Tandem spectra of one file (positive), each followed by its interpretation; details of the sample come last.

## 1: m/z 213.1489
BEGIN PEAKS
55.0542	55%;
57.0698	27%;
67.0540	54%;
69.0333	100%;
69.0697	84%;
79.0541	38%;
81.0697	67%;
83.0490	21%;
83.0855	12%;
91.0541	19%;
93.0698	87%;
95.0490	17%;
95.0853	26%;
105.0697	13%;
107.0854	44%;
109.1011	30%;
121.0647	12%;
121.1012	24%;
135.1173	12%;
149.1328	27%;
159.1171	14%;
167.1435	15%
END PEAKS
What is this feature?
Formula only (level 4): ion C12H21O3+; adduct uncertain. RT 7.6 min.
Peaks:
  167.1435: C11H19O+ (loss of CH2O2)
  159.1171: C12H15+ (loss of 3 H2O)
  149.1328: C11H17+ (loss of CH2O2 + H2O)
  135.1173: C10H15+ (loss of C2H6O3)
  121.1012: C9H13+ (loss of C3H8O3)
  109.1011: C8H13+
  107.0854: C8H11+
  105.0697: C8H9+
  95.0853: C7H11+
  95.0490: C6H7O+
  93.0698: C7H9+
  91.0541: C7H7+
  83.0855: C6H11+
  83.0490: C5H7O+
  81.0697: C6H9+
  79.0541: C6H7+
  69.0697: C5H9+
  69.0333: C4H5O+
  67.0540: C5H7+
  57.0698: C4H9+
  55.0542: C4H7+

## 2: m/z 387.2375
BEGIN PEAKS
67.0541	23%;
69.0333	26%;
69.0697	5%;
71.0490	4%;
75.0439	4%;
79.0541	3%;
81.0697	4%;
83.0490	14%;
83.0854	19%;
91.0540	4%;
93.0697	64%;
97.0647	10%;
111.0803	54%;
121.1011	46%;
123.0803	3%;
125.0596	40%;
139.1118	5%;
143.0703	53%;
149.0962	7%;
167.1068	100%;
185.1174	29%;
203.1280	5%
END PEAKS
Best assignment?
Neutral formula C20H34O7 ([M+H]+); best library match 2-[5-[2-[2-[5-(2-hydroxypropyl)oxolan-2-yl]propanoyloxy]propyl]oxolan-2-yl]propanoic acid, SMILES C1CC(C(C)C(=O)O)OC1CC(C)OC(=O)C(C)C1CCC(CC(C)O)O1. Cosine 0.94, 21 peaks. RT 7.8 min.
Peaks:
  203.1280: C10H19O4+
  185.1174: C10H17O3+
  167.1068: C10H15O2+
  149.0962: C10H13O+
  143.0703: C7H11O3+
  139.1118: C9H15O+
  125.0596: C7H9O2+
  123.0803: C8H11O+
  121.1011: C9H13+
  111.0803: C7H11O+
  97.0647: C6H9O+
  93.0697: C7H9+
  83.0854: C6H11+
  83.0490: C5H7O+
  81.0697: C6H9+
  75.0439: C3H7O2+
  71.0490: C4H7O+
  69.0697: C5H9+
  69.0333: C4H5O+
  67.0541: C5H7+

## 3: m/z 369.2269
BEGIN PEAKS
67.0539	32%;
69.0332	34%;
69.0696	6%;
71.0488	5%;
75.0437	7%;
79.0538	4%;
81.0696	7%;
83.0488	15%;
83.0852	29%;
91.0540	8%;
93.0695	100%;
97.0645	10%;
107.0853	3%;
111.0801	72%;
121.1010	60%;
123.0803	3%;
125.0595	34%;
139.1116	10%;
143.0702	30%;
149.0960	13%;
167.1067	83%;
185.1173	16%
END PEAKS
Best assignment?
The ion is C20H33O6+. RT 7.8 min.
Peaks:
  185.1173: C10H17O3+
  167.1067: C10H15O2+
  149.0960: C10H13O+
  143.0702: C7H11O3+
  139.1116: C9H15O+
  125.0595: C7H9O2+
  121.1010: C9H13+
  111.0801: C7H11O+
  97.0645: C6H9O+
  93.0695: C7H9+
  91.0540: C7H7+
  83.0852: C6H11+
  83.0488: C5H7O+
  81.0696: C6H9+
  75.0437: C3H7O2+
  71.0488: C4H7O+
  69.0696: C5H9+
  69.0332: C4H5O+
  67.0539: C5H7+

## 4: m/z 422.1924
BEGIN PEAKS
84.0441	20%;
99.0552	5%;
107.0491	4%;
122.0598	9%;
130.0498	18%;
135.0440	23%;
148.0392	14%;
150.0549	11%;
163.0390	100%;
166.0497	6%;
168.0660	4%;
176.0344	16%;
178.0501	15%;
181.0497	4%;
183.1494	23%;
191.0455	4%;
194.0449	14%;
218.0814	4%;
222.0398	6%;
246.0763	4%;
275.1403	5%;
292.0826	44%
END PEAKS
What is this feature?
The ion is C20H28N3O7+. RT 7.2 min.
Peaks:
  222.0398: C10H8NO5+
  218.0814: C12H12NO3+
  194.0449: C9H8NO4+
  191.0455: C9H7N2O3+
  183.1494: C10H19N2O+
  181.0497: C9H9O4+
  178.0501: C9H8NO3+
  176.0344: C9H6NO3+
  168.0660: C8H10NO3+
  166.0497: C8H8NO3+
  163.0390: C9H7O3+
  150.0549: C8H8NO2+
  148.0392: C8H6NO2+
  135.0440: C8H7O2+
  130.0498: C5H8NO3+
  122.0598: C7H8NO+
  99.0552: C4H7N2O+
  84.0441: C4H6NO+

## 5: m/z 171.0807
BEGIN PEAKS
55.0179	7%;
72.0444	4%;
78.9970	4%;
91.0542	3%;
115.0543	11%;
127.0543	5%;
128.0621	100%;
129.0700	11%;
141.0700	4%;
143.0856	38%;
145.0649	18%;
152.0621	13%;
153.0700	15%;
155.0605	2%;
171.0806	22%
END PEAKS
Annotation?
The ion is C12H11O+. RT 6.9 min.
Peaks:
  171.0806: precursor
  153.0700: C12H9+ (loss of H2O)
  152.0621: C12H8+•
  145.0649: C10H9O+ (loss of C2H2)
  143.0856: C11H11+ (loss of CO)
  129.0700: C10H9+ (loss of C2H2O)
  128.0621: C10H8+•
  127.0543: C10H7+ (loss of C2H4O)
  115.0543: C9H7+ (loss of C3H4O)
  55.0179: C3H3O+

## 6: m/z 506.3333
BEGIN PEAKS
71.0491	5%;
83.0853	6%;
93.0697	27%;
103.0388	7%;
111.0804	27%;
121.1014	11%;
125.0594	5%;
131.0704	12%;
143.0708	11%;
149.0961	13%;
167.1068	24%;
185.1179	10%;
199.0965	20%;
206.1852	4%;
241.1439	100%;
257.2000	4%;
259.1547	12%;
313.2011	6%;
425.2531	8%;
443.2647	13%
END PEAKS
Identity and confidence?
Likely formula C25H44O9 ([M+NH4]+, ion C25H48NO9+). Class: Carboxylic acids and derivatives. RT 7.2 min.
Peaks:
  443.2647: C23H39O8+ (loss of C2H9NO)
  425.2531: C23H37O7+ (loss of C2H11NO2)
  313.2011: C17H29O5+
  259.1547: C13H23O5+
  241.1439: C13H21O4+
  199.0965: C10H15O4+
  185.1179: C10H17O3+
  167.1068: C10H15O2+
  149.0961: C10H13O+
  143.0708: C7H11O3+
  131.0704: C6H11O3+
  125.0594: C7H9O2+
  121.1014: C9H13+
  111.0804: C7H11O+
  103.0388: C4H7O3+
  93.0697: C7H9+
  83.0853: C6H11+
  71.0491: C4H7O+

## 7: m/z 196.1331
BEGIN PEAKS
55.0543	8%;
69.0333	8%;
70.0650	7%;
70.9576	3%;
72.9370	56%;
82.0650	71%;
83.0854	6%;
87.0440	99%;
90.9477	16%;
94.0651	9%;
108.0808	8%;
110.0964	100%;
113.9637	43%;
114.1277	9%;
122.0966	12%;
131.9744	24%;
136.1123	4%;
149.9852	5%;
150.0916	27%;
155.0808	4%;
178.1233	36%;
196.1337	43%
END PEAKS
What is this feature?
The ion is C11H18NO2+. RT 7.5 min.
Peaks:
  196.1337: precursor
  178.1233: C11H16NO+ (loss of H2O)
  150.0916: C9H12NO+ (loss of C2H6O)
  136.1123: C9H14N+ (loss of C2H4O2)
  122.0966: C8H12N+ (loss of C3H6O2)
  114.1277: C7H16N+ (loss of C4H2O2)
  110.0964: C7H12N+ (loss of C4H6O2)
  108.0808: C7H10N+ (loss of C4H8O2)
  94.0651: C6H8N+
  87.0440: C4H7O2+
  83.0854: C6H11+
  82.0650: C5H8N+
  70.0650: C4H8N+
  69.0333: C4H5O+
  55.0543: C4H7+

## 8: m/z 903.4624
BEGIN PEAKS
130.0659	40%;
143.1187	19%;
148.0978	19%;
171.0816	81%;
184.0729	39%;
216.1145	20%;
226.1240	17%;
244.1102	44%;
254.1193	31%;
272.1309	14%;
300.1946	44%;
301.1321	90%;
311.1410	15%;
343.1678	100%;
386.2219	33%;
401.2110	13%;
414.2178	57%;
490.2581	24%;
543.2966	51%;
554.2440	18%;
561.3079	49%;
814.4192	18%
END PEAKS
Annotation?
Not annotated. RT 7.8 min.

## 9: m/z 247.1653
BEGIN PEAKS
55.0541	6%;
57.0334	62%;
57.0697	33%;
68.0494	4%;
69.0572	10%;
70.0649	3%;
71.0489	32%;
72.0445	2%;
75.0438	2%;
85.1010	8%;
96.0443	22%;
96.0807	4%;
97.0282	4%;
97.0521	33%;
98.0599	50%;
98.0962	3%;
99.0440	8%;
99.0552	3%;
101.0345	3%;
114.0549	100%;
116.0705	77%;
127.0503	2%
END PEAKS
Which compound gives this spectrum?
The ion is C11H23N2O4+. RT 6.9 min.
Peaks:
  116.0705: C5H10NO2+
  114.0549: C5H8NO2+
  99.0440: C5H7O2+
  98.0599: C5H8NO+
  96.0443: C5H6NO+
  85.1010: C6H13+
  71.0489: C4H7O+
  68.0494: C4H6N+
  57.0697: C4H9+
  57.0334: C3H5O+
  55.0541: C4H7+

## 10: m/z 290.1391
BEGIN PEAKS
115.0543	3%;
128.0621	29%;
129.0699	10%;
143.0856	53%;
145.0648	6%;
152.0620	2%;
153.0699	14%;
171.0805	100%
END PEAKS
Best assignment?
The ion is C16H20NO4+. RT 6.9 min.
Peaks:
  171.0805: C12H11O+
  153.0699: C12H9+
  145.0648: C10H9O+
  143.0856: C11H11+
  129.0699: C10H9+
  128.0621: C10H8+•

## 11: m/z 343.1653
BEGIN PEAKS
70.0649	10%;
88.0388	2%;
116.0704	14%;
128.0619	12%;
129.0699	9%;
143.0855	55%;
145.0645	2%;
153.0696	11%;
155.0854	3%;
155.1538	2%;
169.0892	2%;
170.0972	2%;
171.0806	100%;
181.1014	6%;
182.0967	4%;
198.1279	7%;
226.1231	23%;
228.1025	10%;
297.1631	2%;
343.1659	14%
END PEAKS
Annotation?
Likely formula C19H22N2O4 ([M+H]+, ion C19H23N2O4+). RT 6.9 min.
Peaks:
  343.1659: precursor
  228.1025: C14H14NO2+
  226.1231: C15H16NO+
  198.1279: C14H16N+
  182.0967: C13H12N+
  181.1014: C14H13+
  171.0806: C12H11O+
  153.0696: C12H9+
  143.0855: C11H11+
  129.0699: C10H9+
  128.0619: C10H8+•
  116.0704: C5H10NO2+
  70.0649: C4H8N+

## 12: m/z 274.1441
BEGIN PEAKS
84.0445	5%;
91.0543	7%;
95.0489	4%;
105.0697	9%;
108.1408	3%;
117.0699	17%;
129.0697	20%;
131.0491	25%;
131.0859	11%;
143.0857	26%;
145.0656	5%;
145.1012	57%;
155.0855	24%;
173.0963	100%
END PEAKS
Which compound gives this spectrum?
The ion is C16H20NO3+. RT 7.2 min.
Peaks:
  173.0963: C12H13O+
  155.0855: C12H11+
  145.1012: C11H13+
  145.0656: C10H9O+
  143.0857: C11H11+
  131.0859: C10H11+
  131.0491: C9H7O+
  129.0697: C10H9+
  117.0699: C9H9+
  105.0697: C8H9+
  95.0489: C6H7O+
  91.0543: C7H7+
  84.0445: C4H6NO+

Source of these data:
Organism: Amycolatopsis japonicum
Instrument: Orbitrap ID-X
Study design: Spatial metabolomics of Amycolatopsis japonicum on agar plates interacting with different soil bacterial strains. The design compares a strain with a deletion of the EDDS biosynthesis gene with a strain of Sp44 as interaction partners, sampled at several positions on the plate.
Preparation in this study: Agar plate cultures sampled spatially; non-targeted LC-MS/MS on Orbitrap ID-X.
Run details: setting: agar plate
Project: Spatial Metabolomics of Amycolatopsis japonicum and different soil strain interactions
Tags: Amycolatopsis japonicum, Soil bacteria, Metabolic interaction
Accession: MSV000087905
